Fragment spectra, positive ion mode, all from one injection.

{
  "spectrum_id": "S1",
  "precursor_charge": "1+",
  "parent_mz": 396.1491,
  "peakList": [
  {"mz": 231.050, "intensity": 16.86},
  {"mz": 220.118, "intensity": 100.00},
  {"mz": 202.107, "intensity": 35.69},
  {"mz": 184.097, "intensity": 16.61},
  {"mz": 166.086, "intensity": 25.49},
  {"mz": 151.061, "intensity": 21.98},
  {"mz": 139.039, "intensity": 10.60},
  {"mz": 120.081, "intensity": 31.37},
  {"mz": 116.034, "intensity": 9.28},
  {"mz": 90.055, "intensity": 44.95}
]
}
The ion is C15H26NO11+. Eluted at 0.5 min.
Peak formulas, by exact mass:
- 90.055 C3H8NO2+
- 116.034 C4H6NO3+
- 120.081 C8H10N+
- 139.039 C7H7O3+
- 166.086 C9H12NO2+
- 184.097 C9H14NO3+
- 202.107 C9H16NO4+ loss of C6H10O7
- 220.118 C9H18NO5+ loss of C6H8O6
- 231.050 C9H11O7+ loss of C6H15NO4

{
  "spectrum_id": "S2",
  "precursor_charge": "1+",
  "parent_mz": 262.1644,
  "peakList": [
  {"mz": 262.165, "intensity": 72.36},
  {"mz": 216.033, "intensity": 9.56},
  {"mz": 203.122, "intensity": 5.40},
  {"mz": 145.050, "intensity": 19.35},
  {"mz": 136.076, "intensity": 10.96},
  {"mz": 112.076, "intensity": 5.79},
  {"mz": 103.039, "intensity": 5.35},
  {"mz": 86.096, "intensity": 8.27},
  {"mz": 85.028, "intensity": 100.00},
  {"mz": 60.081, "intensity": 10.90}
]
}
acylcarnitine; CAR 5:0;O; C12H23NO5; [M+H]+. The places of the oxygens and of any double bond are not determined. Eluted at 0.4 min.
Peak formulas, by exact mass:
- 60.081 C3H10N+
- 85.028 C4H5O2+ loss of C8H19NO3
- 86.096 C5H12N+ loss of C7H12O5
- 103.039 C4H7O3+ loss of C8H17NO2
- 112.076 C6H10NO+ loss of C6H14O4
- 136.076 C8H10NO+ loss of C4H14O4
- 145.050 C6H9O4+ loss of C6H15NO
- 262.165 C12H24NO5+ precursor

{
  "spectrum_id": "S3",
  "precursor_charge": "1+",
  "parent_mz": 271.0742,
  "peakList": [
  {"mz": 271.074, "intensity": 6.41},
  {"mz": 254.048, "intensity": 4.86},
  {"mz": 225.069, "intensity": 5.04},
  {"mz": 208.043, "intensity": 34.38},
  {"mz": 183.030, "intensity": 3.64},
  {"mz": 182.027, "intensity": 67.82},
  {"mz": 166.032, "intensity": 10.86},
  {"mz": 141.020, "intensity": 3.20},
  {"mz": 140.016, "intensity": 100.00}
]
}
The ion is C11H15N2O4S+. Eluted at 0.5 min.
Peak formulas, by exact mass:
- 140.016 C6H6NOS+ loss of C5H9NO3
- 166.032 C8H8NOS+ loss of C3H7NO3
- 182.027 C8H8NO2S+ loss of C3H7NO2
- 208.043 C10H10NO2S+ loss of CH5NO2
- 225.069 C10H13N2O2S+ loss of CH2O2
- 254.048 C11H12NO4S+ loss of NH3
- 271.074 C11H15N2O4S+ precursor

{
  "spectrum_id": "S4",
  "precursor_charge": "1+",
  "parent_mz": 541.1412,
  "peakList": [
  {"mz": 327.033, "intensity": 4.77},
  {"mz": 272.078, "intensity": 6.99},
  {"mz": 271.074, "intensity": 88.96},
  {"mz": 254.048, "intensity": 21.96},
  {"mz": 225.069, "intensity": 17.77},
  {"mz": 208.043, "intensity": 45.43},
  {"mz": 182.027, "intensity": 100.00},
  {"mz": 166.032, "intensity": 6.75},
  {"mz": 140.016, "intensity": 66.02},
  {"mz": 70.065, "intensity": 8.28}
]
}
The ion is C22H29N4O8S2+. Eluted at 0.5 min.
Peak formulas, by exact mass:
- 70.065 C4H8N+
- 140.016 C6H6NOS+
- 166.032 C8H8NOS+
- 182.027 C8H8NO2S+
- 208.043 C10H10NO2S+
- 254.048 C11H12NO4S+

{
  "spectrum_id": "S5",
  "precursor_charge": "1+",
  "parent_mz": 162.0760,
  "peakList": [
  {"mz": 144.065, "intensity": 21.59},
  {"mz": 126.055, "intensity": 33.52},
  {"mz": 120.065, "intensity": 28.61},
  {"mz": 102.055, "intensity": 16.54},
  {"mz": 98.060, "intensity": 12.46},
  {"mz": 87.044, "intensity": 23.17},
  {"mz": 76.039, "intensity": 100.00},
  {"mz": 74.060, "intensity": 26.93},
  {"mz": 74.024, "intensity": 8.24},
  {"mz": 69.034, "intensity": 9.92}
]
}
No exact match. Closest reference: 3-hydroxybutyroyl alanine, CC(O)CC(=O)NC(C)C(=O)O ([M+H]+ 176.0917), shifted by -14.0157 (-CH2). So [M+H]+ of C6H11NO4. Treat the relationship as a lead only. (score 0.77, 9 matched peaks). Eluted at 0.3 min.
Peak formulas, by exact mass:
- 69.034 C4H5O+ loss of C2H7NO3
- 74.024 C2H4NO2+ loss of C4H8O2
- 76.039 C2H6NO2+ loss of C4H6O2
- 87.044 C4H7O2+ loss of C2H5NO2
- 98.060 C5H8NO+ loss of CH2O2 + H2O
- 102.055 C4H8NO2+ loss of C2H4O2
- 126.055 C6H8NO2+ loss of 2 H2O
- 144.065 C6H10NO3+ loss of H2O

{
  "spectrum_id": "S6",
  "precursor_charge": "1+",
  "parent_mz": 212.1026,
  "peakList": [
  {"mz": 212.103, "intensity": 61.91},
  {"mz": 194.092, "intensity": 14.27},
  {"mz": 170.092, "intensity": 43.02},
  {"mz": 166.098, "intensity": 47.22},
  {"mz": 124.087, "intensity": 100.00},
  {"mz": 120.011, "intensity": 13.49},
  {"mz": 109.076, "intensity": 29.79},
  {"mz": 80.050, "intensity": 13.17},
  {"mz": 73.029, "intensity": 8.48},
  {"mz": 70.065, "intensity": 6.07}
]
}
[M+H]+ of C9H13N3O3. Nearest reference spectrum N-Acetyl-3-methylhistidine, CC(=O)NC(Cc1cncn1C)C(=O)O; the fit is partial, so an isomer is as likely. Eluted at 0.3 min.
Peak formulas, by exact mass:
- 80.050 C5H6N+ loss of C4H8N2O3
- 109.076 C6H9N2+ loss of C3H5NO3
- 124.087 C6H10N3+ loss of C3H4O3
- 166.098 C8H12N3O+ loss of CH2O2
- 170.092 C7H12N3O2+ loss of C2H2O
- 194.092 C9H12N3O2+ loss of H2O
- 212.103 C9H14N3O3+ precursor

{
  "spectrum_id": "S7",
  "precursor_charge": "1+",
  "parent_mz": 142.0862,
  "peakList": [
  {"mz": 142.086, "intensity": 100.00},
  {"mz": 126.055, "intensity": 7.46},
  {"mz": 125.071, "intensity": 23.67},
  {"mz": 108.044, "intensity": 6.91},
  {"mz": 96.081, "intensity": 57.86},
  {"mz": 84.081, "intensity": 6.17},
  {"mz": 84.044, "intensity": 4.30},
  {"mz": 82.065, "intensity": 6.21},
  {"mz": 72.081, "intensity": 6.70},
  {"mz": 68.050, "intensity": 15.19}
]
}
The ion is C7H12NO2+. Eluted at 0.4 min.
Peak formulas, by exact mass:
- 68.050 C4H6N+ loss of C3H6O2
- 72.081 C4H10N+ loss of C3H2O2
- 82.065 C5H8N+ loss of C2H4O2
- 84.044 C4H6NO+ loss of C3H6O
- 84.081 C5H10N+ loss of C2H2O2
- 96.081 C6H10N+ loss of CH2O2
- 108.044 C6H6NO+ loss of CH6O
- 126.055 C6H8NO2+ loss of CH4
- 142.086 C7H12NO2+ precursor

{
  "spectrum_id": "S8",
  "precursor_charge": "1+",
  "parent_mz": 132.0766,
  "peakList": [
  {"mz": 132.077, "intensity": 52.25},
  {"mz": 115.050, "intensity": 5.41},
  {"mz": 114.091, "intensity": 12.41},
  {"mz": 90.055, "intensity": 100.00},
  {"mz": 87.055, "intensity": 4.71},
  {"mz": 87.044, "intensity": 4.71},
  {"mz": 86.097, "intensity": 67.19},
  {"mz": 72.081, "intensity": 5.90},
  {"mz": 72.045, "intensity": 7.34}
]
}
Creatine, CN(CC(=O)O)C(=N)N; C4H9N3O2, [M+H]+. No standard was run. Likely class: Carboxylic acids and derivatives. Eluted at 0.3 min.
Peak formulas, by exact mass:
- 72.045 C3H6NO+ loss of CH4N2O
- 87.055 C3H7N2O+ loss of CH3NO
- 90.055 C3H8NO2+ loss of CH2N2
- 115.050 C4H7N2O2+ loss of NH3
- 132.077 C4H10N3O2+ precursor
Candidates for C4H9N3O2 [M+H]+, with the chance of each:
- 0.93 Creatine, CN(CC(=O)O)C(=N)N
- 0.07 not listed

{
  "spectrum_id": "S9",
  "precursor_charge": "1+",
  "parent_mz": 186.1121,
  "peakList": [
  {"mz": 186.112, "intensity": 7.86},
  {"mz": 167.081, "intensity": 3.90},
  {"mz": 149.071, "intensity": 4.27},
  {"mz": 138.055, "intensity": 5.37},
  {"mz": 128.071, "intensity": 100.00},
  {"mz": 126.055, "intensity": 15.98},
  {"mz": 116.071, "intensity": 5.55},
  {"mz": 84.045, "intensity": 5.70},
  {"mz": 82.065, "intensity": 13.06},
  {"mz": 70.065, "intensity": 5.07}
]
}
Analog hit: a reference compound | CCC(C)C(NC(C)CC(C)=O)C(=O)O | [M+H]+ | delta -30.0470 | -C2H6. That gives C9H15NO3 ([M+H]+). The link is tentative. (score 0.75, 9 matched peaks). Eluted at 0.4 min.
Peak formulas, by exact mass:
- 70.065 C4H8N+ loss of C5H8O3
- 82.065 C5H8N+ loss of C4H8O3
- 84.045 C4H6NO+ loss of C5H10O2
- 116.071 C5H10NO2+ loss of C4H6O
- 126.055 C6H8NO2+ loss of C3H8O
- 128.071 C6H10NO2+ loss of C3H6O
- 186.112 C9H16NO3+ precursor

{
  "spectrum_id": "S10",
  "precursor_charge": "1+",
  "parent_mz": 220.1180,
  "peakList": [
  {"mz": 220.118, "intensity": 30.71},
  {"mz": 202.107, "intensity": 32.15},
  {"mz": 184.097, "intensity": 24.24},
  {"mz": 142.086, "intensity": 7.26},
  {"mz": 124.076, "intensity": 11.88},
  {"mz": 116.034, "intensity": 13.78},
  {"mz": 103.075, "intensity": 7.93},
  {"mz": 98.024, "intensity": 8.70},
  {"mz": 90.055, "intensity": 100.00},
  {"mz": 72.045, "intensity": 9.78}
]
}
pantothenic acid, C9H17NO5, [M+H]+, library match (level 2). SMILES CC(C)(CO)C(O)C(=O)NCCC(=O)O. Eluted at 0.5 min.
Peak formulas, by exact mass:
- 72.045 C3H6NO+ loss of C6H12O4
- 90.055 C3H8NO2+ loss of C6H10O3
- 98.024 C4H4NO2+ loss of C5H14O3
- 103.075 C5H11O2+ from *C(O)C(C)(C)CO
- 116.034 C4H6NO3+ from *C(=O)NCCC(=O)O
- 124.076 C7H10NO+ loss of C2H8O4
- 142.086 C7H12NO2+ loss of C2H6O3
- 184.097 C9H14NO3+ loss of 2 H2O
- 202.107 C9H16NO4+ loss of H2O
- 220.118 C9H18NO5+ precursor

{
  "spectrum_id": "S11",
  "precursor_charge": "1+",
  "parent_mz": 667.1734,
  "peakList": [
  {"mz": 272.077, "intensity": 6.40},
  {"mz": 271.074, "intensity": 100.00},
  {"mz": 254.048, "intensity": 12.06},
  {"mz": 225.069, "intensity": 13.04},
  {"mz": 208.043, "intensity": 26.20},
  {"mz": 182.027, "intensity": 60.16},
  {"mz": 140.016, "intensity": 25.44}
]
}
Unassigned. Eluted at 0.5 min.

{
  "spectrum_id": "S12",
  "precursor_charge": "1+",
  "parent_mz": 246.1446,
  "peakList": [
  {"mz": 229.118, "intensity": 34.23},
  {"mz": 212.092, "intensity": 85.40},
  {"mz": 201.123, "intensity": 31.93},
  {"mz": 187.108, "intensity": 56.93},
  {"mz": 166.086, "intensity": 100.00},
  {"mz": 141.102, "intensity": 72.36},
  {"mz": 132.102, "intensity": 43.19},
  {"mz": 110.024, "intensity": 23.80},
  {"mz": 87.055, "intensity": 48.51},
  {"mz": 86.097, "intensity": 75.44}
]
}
Ion C10H20N3O4+, likely [M+H]+ of C10H19N3O4; structure open. Likely class: Carboxylic acids and derivatives. Eluted at 0.5 min.
Peak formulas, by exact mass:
- 86.097 C5H12N+ loss of C5H8N2O4
- 87.055 C3H7N2O+ loss of C7H13NO3
- 110.024 C5H4NO2+ loss of C5H16N2O2
- 132.102 C6H14NO2+ loss of C4H6N2O2
- 141.102 C7H13N2O+ loss of C3H7NO3
- 166.086 C9H12NO2+ loss of CH8N2O2
- 187.108 C8H15N2O3+ loss of C2H5NO
- 201.123 C9H17N2O3+ loss of CH3NO
- 229.118 C10H17N2O4+ loss of NH3
Candidates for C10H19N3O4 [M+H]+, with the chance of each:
- 0.18 Asparaginyl-Isoleucine, CCC(C)C(NC(=O)C(N)CC(N)=O)C(=O)O
- 0.04 Asn-Leu, CC(C)CC(NC(=O)C(N)CC(N)=O)C(=O)O
- 0.78 not listed

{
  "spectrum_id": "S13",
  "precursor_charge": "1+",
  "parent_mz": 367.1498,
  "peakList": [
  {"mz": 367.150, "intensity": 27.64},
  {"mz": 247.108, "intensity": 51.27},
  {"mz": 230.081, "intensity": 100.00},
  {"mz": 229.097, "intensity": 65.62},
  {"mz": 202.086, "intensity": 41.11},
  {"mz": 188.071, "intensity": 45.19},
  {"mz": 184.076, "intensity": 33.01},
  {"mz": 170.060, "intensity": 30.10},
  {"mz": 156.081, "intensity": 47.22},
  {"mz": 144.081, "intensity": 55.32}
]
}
Formula only (level 4): ion C17H23N2O7+; adduct uncertain. Eluted at 0.4 min.
Peak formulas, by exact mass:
- 144.081 C10H10N+
- 156.081 C11H10N+
- 170.060 C11H8NO+ loss of C6H15NO6
- 184.076 C12H10NO+ loss of C5H13NO6
- 188.071 C11H10NO2+ loss of C6H13NO5
- 202.086 C12H12NO2+ loss of C5H11NO5
- 229.097 C13H13N2O2+ loss of C4H10O5
- 230.081 C13H12NO3+ loss of C4H11NO4
- 247.108 C13H15N2O3+ loss of C4H8O4
- 367.150 C17H23N2O7+ precursor

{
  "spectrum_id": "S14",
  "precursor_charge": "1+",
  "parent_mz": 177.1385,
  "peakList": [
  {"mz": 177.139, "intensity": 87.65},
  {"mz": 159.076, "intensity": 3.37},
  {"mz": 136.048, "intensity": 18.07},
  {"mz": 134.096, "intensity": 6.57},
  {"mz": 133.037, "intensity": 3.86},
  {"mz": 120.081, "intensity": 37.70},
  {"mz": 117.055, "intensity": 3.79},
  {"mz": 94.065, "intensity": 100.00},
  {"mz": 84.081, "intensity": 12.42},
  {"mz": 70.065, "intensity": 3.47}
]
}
The ion is C11H17N2+. Eluted at 0.3 min.
Peak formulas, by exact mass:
- 84.081 C5H10N+ loss of C6H7N
- 94.065 C6H8N+ loss of C5H9N
- 120.081 C8H10N+ loss of C3H7N
- 134.096 C9H12N+ loss of C2H5N
- 177.139 C11H17N2+ precursor
Candidates, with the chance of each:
- 0.20 N-Methylnicotinium, CN1CCCC1c1ccc[n+](C)c1 as [M]+
- 0.06 Methylnicotine, Cc1ccc(C2CCCN2C)cn1 as [M+H]+
- 0.74 not listed

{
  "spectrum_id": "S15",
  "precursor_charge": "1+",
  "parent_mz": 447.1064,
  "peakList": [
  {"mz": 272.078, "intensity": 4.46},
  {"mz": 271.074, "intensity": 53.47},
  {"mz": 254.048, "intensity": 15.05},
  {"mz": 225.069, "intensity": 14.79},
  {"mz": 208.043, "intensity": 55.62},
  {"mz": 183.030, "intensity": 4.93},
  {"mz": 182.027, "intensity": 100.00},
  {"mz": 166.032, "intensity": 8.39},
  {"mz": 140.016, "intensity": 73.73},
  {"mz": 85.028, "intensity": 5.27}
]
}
Ion C17H23N2O10S+, likely [M+H]+ of C17H22N2O10S; structure open. Eluted at 0.4 min.
Peak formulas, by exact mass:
- 85.028 C4H5O2+
- 140.016 C6H6NOS+
- 166.032 C8H8NOS+
- 182.027 C8H8NO2S+
- 208.043 C10H10NO2S+
- 225.069 C10H13N2O2S+
- 254.048 C11H12NO4S+ loss of C6H11NO6
- 271.074 C11H15N2O4S+ loss of C6H8O6
Candidates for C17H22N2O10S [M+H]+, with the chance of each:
- 0.09 CC(=O)Nc1ccc(OC2OC(C(=O)O)C(O)C(O)C2O)c(SCC(N)C(=O)O)c1 (in silico)
- 0.03 CC(=O)Nc1ccc(O)c(SCC(N)C(=O)OC2OC(C(=O)O)C(O)C(O)C2O)c1 (in silico)
- 0.88 not listed

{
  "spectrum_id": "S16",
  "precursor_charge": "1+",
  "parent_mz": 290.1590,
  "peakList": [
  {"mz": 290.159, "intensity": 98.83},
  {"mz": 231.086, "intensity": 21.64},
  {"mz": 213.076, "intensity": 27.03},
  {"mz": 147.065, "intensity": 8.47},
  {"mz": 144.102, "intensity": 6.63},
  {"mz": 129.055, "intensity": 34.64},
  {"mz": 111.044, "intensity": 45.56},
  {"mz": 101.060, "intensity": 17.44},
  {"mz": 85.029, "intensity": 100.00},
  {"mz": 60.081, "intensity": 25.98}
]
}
CAR 6:1;O2, C13H23NO6, [M+H]+ (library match). Eluted at 0.5 min.
Peak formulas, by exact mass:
- 60.081 C3H10N+
- 85.029 C4H5O2+
- 101.060 C5H9O2+ loss of C8H15NO4
- 111.044 C6H7O2+ loss of C7H17NO4
- 129.055 C6H9O3+ loss of C7H15NO3
- 144.102 C7H14NO2+ loss of C6H10O4
- 213.076 C10H13O5+ loss of C3H11NO
- 231.086 C10H15O6+ loss of C3H9N
- 290.159 C13H24NO6+ precursor

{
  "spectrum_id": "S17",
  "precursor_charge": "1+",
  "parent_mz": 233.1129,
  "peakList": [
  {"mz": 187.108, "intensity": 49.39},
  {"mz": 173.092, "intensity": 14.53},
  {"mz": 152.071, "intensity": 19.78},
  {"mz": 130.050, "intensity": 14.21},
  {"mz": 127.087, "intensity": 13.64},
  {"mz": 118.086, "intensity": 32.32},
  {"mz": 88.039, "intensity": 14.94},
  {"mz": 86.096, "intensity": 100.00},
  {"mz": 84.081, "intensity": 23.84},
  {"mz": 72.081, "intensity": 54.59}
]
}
Ion C9H17N2O5+, likely [M+H]+ of C9H16N2O5; structure open. Eluted at 0.4 min.
Peak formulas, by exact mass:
- 72.081 C4H10N+ loss of C5H7NO5
- 84.081 C5H10N+ loss of C4H7NO5
- 86.096 C5H12N+ loss of C4H5NO5
- 88.039 C3H6NO2+ loss of C6H11NO3
- 118.086 C5H12NO2+ loss of C4H5NO3
- 127.087 C6H11N2O+ loss of C3H6O4
- 130.050 C5H8NO3+ loss of C4H9NO2
- 152.071 C8H10NO2+ loss of CH7NO3
- 173.092 C7H13N2O3+ loss of C2H4O2
- 187.108 C8H15N2O3+ loss of CH2O2
Candidates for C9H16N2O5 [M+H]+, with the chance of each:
- 0.18 Aspartyl-Valine, CC(C)C(NC(=O)C(N)CC(=O)O)C(=O)O
- 0.82 not listed

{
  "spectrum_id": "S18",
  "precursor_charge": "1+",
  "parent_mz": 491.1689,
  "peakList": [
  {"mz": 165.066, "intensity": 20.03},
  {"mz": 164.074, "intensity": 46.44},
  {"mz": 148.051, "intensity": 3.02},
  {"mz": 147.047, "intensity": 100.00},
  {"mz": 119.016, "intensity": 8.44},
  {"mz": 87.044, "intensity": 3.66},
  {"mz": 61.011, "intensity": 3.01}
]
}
No confident match or formula. Eluted at 0.4 min.

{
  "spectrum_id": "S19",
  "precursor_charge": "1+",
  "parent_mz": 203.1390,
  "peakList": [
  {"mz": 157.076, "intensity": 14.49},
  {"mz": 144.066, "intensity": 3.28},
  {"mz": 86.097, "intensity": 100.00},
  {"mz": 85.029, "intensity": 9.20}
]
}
Ion C9H19N2O3+, likely [M+H]+ of C9H18N2O3; structure open. Likely class: Carboxylic acids and derivatives. Eluted at 0.4 min.
Peak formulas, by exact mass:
- 85.029 C4H5O2+ loss of C5H14N2O
- 86.097 C5H12N+ loss of C4H7NO3
Candidates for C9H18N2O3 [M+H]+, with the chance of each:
- 0.23 Ala-Ile, CCC(C)C(NC(=O)C(C)N)C(=O)O
- 0.04 Ala-Leu, CC(C)CC(NC(=O)C(C)N)C(=O)O
- 0.73 not listed

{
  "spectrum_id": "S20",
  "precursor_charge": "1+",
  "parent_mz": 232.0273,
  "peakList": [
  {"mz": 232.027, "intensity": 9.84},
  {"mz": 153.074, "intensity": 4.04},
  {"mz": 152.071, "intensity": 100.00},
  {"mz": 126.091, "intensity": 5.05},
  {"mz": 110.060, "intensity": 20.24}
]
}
Paracetamol sulfate, CC(=O)Nc1ccc(OS(=O)(=O)O)cc1; C8H9NO5S, [M+H]+. No standard was run. Eluted at 0.5 min.
Peak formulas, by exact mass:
- 110.060 C6H8NO+ loss of C2H2O4S
- 152.071 C8H10NO2+ from *Oc1ccc(NC(C)=O)cc1
- 232.027 C8H10NO5S+ precursor
Candidates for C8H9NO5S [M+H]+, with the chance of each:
- 0.91 Paracetamol sulfate, CC(=O)Nc1ccc(OS(=O)(=O)O)cc1
- 0.09 not listed

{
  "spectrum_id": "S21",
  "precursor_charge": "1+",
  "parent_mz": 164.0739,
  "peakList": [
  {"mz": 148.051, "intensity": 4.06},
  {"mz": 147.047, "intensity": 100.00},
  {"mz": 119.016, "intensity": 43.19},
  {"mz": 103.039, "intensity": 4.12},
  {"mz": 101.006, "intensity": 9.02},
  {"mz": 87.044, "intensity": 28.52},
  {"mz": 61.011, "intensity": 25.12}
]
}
The ion is C6H14NO2S+. Eluted at 0.4 min.
Peak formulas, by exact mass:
- 61.011 C2H5S+ loss of C4H9NO2
- 87.044 C4H7O2+ loss of C2H7NS
- 101.006 C4H5OS+ loss of C2H9NO
- 119.016 C4H7O2S+ loss of C2H7N
- 147.047 C6H11O2S+ loss of NH3

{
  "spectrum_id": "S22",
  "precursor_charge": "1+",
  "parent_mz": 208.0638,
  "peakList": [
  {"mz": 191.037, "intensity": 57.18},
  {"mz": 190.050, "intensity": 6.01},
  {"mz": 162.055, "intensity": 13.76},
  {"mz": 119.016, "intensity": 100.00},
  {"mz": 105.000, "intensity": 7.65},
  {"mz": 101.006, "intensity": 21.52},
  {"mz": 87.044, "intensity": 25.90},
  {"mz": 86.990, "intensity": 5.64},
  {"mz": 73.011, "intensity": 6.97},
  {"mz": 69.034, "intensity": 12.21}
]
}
The ion is C7H14NO4S+. Eluted at 0.4 min.
Peak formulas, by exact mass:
- 69.034 C4H5O+ loss of C3H9NO3S
- 73.011 C3H5S+ loss of C4H9NO4
- 86.990 C3H3OS+ loss of C4H11NO3
- 87.044 C4H7O2+ loss of C3H7NO2S
- 101.006 C4H5OS+ loss of C3H9NO3
- 105.000 C3H5O2S+ loss of C4H9NO2
- 119.016 C4H7O2S+ loss of C3H7NO2
- 191.037 C7H11O4S+ loss of NH3

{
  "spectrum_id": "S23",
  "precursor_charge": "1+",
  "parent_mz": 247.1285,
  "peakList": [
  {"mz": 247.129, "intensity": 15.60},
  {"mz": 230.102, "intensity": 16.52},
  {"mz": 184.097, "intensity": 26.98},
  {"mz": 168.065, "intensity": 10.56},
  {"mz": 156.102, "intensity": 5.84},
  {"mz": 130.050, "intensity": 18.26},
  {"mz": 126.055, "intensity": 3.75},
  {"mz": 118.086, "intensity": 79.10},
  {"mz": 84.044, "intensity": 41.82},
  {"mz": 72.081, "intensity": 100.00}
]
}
The ion is C10H19N2O5+. Likely class: Carboxylic acids and derivatives. Eluted at 0.4 min.
Peak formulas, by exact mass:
- 72.081 C4H10N+ loss of C6H9NO5
- 84.044 C4H6NO+ loss of C6H13NO4
- 118.086 C5H12NO2+ loss of C5H7NO3
- 130.050 C5H8NO3+ loss of C5H11NO2
- 156.102 C8H14NO2+ loss of C2H5NO3
- 168.065 C8H10NO3+ loss of C2H9NO2
- 184.097 C9H14NO3+ loss of CH5NO2
- 230.102 C10H16NO5+ loss of NH3
- 247.129 C10H19N2O5+ precursor

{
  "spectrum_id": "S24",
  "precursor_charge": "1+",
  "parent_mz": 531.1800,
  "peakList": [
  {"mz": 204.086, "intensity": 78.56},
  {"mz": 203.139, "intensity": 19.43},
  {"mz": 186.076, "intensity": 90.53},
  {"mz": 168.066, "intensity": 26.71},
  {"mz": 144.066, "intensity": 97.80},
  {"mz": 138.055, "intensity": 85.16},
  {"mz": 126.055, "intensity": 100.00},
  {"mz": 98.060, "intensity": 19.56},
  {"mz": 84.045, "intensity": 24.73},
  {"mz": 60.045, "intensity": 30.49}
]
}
Ion C22H31N2O13+, likely [M+H]+ of C22H30N2O13; structure open. Eluted at 0.5 min.
Peak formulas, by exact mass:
- 60.045 C2H6NO+
- 84.045 C4H6NO+
- 98.060 C5H8NO+
- 126.055 C6H8NO2+
- 138.055 C7H8NO2+
- 144.066 C6H10NO3+
- 168.066 C8H10NO3+
- 186.076 C8H12NO4+
- 203.139 C9H19N2O3+
- 204.086 C8H14NO5+

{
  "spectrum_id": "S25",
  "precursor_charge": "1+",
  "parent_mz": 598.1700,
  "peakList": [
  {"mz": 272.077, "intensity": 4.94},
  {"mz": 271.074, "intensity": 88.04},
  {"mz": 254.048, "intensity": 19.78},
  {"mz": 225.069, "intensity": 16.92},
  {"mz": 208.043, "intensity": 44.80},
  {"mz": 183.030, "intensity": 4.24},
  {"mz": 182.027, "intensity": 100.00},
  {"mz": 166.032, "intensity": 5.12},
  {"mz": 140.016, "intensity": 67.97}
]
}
Unassigned. Eluted at 0.5 min.

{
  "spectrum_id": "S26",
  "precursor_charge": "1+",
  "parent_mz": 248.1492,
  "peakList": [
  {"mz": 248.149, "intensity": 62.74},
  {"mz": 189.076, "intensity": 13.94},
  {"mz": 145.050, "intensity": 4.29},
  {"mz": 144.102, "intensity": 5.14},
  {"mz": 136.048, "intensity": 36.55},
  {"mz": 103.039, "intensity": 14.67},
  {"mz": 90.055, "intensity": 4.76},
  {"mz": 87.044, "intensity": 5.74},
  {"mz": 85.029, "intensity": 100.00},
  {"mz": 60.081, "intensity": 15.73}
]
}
CAR 4:0;O, C11H21NO5, [M+H]+; acylcarnitine by its class-specific fragments. Eluted at 0.3 min.
Peak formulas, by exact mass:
- 60.081 C3H10N+ loss of C8H12O5
- 85.029 C4H5O2+ loss of C7H17NO3
- 87.044 C4H7O2+ loss of C7H15NO3
- 90.055 C3H8NO2+ loss of C8H14O3
- 103.039 C4H7O3+ loss of C7H15NO2
- 144.102 C7H14NO2+ loss of C4H8O3
- 145.050 C6H9O4+ loss of C5H13NO
- 189.076 C8H13O5+ loss of C3H9N
- 248.149 C11H22NO5+ precursor

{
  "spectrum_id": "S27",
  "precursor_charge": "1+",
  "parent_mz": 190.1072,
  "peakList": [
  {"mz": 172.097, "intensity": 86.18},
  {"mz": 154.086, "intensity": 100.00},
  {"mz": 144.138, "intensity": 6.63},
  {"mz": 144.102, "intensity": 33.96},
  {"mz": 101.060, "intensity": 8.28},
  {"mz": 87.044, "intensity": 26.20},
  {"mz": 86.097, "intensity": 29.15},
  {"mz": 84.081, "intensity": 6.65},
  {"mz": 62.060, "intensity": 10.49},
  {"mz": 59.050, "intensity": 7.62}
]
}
The ion is C8H16NO4+. Eluted at 0.5 min.
Peak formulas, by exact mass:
- 59.050 C3H7O+ loss of C5H9NO3
- 62.060 C2H8NO+ loss of C6H8O3
- 84.081 C5H10N+ loss of C3H6O4
- 86.097 C5H12N+ loss of C3H4O4
- 87.044 C4H7O2+ loss of C4H9NO2
- 101.060 C5H9O2+ loss of C3H7NO2
- 144.102 C7H14NO2+ loss of CH2O2
- 154.086 C8H12NO2+ loss of 2 H2O
- 172.097 C8H14NO3+ loss of H2O

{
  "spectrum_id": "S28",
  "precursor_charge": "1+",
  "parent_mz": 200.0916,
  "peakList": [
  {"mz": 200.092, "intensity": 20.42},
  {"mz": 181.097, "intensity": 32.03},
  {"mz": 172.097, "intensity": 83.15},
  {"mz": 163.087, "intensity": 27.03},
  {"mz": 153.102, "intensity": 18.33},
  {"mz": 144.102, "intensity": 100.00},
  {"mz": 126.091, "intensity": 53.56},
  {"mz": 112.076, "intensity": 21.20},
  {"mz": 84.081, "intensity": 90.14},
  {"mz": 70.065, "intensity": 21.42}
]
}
The ion is C9H14NO4+. Eluted at 0.4 min.
Peak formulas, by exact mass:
- 70.065 C4H8N+ loss of C5H6O4
- 84.081 C5H10N+ loss of C4H4O4
- 112.076 C6H10NO+ loss of C3H4O3
- 126.091 C7H12NO+ loss of C2H2O3
- 144.102 C7H14NO2+ loss of C2O2
- 172.097 C8H14NO3+ loss of CO
- 200.092 C9H14NO4+ precursor

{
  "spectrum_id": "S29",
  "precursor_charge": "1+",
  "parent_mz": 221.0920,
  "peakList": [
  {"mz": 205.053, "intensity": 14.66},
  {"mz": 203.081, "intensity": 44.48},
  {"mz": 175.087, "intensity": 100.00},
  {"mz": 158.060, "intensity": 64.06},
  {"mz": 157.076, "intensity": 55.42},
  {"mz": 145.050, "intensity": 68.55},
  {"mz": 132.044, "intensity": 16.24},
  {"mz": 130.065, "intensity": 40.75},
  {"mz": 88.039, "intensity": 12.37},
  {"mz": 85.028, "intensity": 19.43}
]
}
Ion C11H13N2O3+, likely [M+H]+ of C11H12N2O3; structure open. Eluted at 0.4 min.
Peak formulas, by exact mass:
- 85.028 C4H5O2+ loss of C7H8N2O
- 88.039 C3H6NO2+ loss of C8H7NO
- 130.065 C9H8N+ loss of C2H5NO3
- 132.044 C8H6NO+ loss of C3H7NO2
- 157.076 C10H9N2+ loss of CH2O2 + H2O
- 158.060 C10H8NO+ loss of CH5NO2
- 175.087 C10H11N2O+ loss of CH2O2
- 203.081 C11H11N2O2+ loss of H2O
Candidates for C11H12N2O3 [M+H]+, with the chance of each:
- 0.33 Oxindolylalanine, NC(CC1C(=O)Nc2ccccc21)C(=O)O
- 0.12 O=C(O)C1CC2(O)c3ccccc3NC2N1
- 0.05 O=CC1CC2(O)c3ccccc3NC2(O)N1
- 0.50 not listed

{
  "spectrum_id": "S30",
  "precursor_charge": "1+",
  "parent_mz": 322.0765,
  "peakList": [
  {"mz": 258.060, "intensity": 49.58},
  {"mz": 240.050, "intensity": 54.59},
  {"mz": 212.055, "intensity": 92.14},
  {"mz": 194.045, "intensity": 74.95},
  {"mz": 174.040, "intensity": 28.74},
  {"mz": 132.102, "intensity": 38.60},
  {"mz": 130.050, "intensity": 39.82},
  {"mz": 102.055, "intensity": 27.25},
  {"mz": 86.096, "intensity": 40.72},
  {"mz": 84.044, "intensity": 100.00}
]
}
Ion C11H16NO10+, likely [M+H]+ of C11H15NO10; structure open. Eluted at 0.4 min.
Peak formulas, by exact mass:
- 84.044 C4H6NO+
- 86.096 C5H12N+
- 102.055 C4H8NO2+
- 130.050 C5H8NO3+ loss of C6H8O7
- 174.040 C6H8NO5+ loss of C5H8O5
- 194.045 C9H8NO4+ loss of C2H8O6
- 212.055 C9H10NO5+ loss of C2H6O5
- 240.050 C10H10NO6+ loss of CH6O4
- 258.060 C10H12NO7+ loss of CH2O2 + H2O
Candidates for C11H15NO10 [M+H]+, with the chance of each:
- 0.30 O=C(O)CCC(NC(=O)CC(O)(CC(=O)O)C(=O)O)C(=O)O
- 0.23 O=C(O)CCC(NC(=O)C(O)(CC(=O)O)CC(=O)O)C(=O)O
- 0.05 NC(CCC(=O)O)C(=O)OC(CC(=O)O)(CC(=O)O)C(=O)O
- 0.42 not listed

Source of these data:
Organism or sample type: Homo sapiens
Instrument: Q Exactive
Preparation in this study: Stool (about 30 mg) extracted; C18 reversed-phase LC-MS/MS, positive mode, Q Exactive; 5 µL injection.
Clinical group: inflammatory bowel disease
Method: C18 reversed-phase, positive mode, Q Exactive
Material: feces
Study: SEED - Hyperbaric
Keywords: stool
